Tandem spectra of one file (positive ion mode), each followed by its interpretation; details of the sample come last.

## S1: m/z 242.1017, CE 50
94.0649 [57%](C6H8N+ (loss of C5H8O5)) 122.0604 [35%](C7H8NO+ (loss of C4H8O4)) 150.0552 [96%](C8H8NO2+ (loss of C3H8O3))
164.0703 [100%](C9H10NO2+ (loss of C2H6O3)) 182.0811 [37%](C9H12NO3+ (loss of C2H4O2)) 192.7827 [34%]
What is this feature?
Ion C11H16NO5+, likely [M+H]+ of C11H15NO5; structure open. It comes off at 0.9 min.

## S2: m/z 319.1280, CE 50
136.0763 [14%](C8H10NO+ (loss of C8H9NO4)) 138.0552 [21%](C7H8NO2+ (loss of C9H11NO3)) 148.0763 [10%](C9H10NO+ (loss of C7H9NO4))
157.1217 [8%] 160.0746 [16%](C10H10NO+ (loss of C6H9NO4)) 166.0495 [16%](C8H8NO3+ (loss of C8H11NO2))
186.0897 [15%] 188.0711 [33%](C11H10NO2+ (loss of C5H9NO3)) 200.1072 [20%](C13H14NO+ (loss of C3H5NO4))
214.0869 [44%](C13H12NO2+ (loss of C3H7NO3)) 228.1009 [43%](C14H14NO2+ (loss of C2H5NO3)) 256.0966 [100%](C15H14NO3+ (loss of CH5NO2))
284.0909 [15%](C16H14NO4+ (loss of H2O + NH3)) 302.1026 [30%](C16H16NO5+ (loss of NH3))
Which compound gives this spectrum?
Composition C16H19N2O5+; not identified further. It comes off at 0.9 min.

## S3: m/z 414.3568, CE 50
60.0807 [12%](C3H10N+) 85.0283 [100%](C4H5O2+) 414.3587 [18%](C24H48NO4+ (precursor))
Which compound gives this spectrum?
Lipid: CAR 17:0 (C24H47NO4, [M+H]+). The spectrum gives chain length, not branching or attachment site. It comes off at 0.9 min.

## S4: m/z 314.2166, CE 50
59.0490 [100%](C3H7O+) 85.0285 [7%](C4H5O2+) 89.0596 [49%](C4H9O2+)
103.0391 [17%](C4H7O3+) 103.0751 [48%](C5H11O2+) 133.0862 [23%](C6H13O3+ (loss of C7H19NO4))
Identity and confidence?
Ion C13H32NO7+, likely [M+NH4]+ of C13H28O7; structure open. Class: Organooxygen compounds. It comes off at 0.9 min.
Candidates for C13H28O7 [M+NH4]+, with the chance of each: hexaethylene glycol monomethyl ether, COCCOCCOCCOCCOCCOCCO: 0.43 | COCCOCCOCCOCCOCC(OC)OC (in silico): 0.05 | something else: 0.52

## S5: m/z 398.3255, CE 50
60.0806 [9%](C3H10N+) 85.0283 [100%](C4H5O2+) 136.0744 [4%]
196.2519 [5%] 204.2292 [5%] 398.3265 [19%](C23H44NO4+ (precursor))
Which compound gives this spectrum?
Composition C23H44NO4+; not identified further. Class: Fatty Acyls. It comes off at 0.9 min.

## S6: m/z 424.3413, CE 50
55.0543 [5%](C4H7+) 60.0807 [13%](C3H10N+) 67.0543 [5%](C5H7+)
69.0700 [6%](C5H9+) 81.0700 [4%] 83.0854 [5%](C6H11+)
85.0283 [100%](C4H5O2+) 89.0599 [7%] 95.0856 [5%](C7H11+)
144.1018 [4%] 210.1125 [10%](C11H16NO3+) 424.3417 [16%](C25H46NO4+ (precursor))
Best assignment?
Composition C25H46NO4+; not identified further. Class: Fatty Acyls. It comes off at 0.9 min.

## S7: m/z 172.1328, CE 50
46.0651 [49%](C2H8N+ (loss of C7H10O2)) 48.0736 [16%] 55.0541 [18%](C4H7+ (loss of C5H11NO2))
57.0699 [33%](C4H9+ (loss of C5H9NO2)) 67.0542 [100%](C5H7+ (loss of C4H11NO2)) 81.0698 [19%](C6H9+ (loss of C3H9NO2))
83.0849 [15%](C6H11+ (loss of C3H7NO2)) 109.1011 [67%](C8H13+ (loss of CH5NO2)) 127.0758 [13%](C7H11O2+ (loss of C2H7N))
Identity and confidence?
Ion C9H18NO2+, likely [M+H]+ of C9H17NO2; structure open. It comes off at 0.9 min.
Candidates for C9H17NO2 [M+H]+, with the chance of each: gabapentin, NCC1(CC(=O)O)CCCCC1: 0.09 | NC(CC1CCCCC1)C(=O)O: 0.04 | 5-butylpyrrolidine-2-carboxylic acid, CCCCC1CCC(C(=O)O)N1: 0.03 | something else: 0.84

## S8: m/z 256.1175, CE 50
72.0809 [4%] 81.0691 [4%](C6H9+ (loss of C6H9NO5)) 89.0596 [100%](C4H9O2+ (loss of C8H9NO3))
115.0559 [5%] 130.0861 [5%](C6H12NO2+ (loss of C6H6O3)) 133.0856 [42%](C6H13O3+ (loss of C6H5NO2))
151.0958 [4%](C6H15O4+ (loss of C6H3NO)) 164.0706 [9%](C9H10NO2+ (loss of C3H8O3)) 172.0455 [4%]
223.8679 [4%] 239.1491 [19%]
What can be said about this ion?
Composition C12H18NO5+; not identified further. It comes off at 0.9 min.

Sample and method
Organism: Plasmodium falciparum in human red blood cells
Mass spectrometer: Thermo Orbitrap Exploris 240
This injection: material: red blood cells; time: 12 h; dose: 41 µM; strain: PfD7-GFP; health: infected; chromatography: HILIC; Atlantis Premier BEH Z-HILIC (100 x 2.1mm, 1.7um)
Dataset: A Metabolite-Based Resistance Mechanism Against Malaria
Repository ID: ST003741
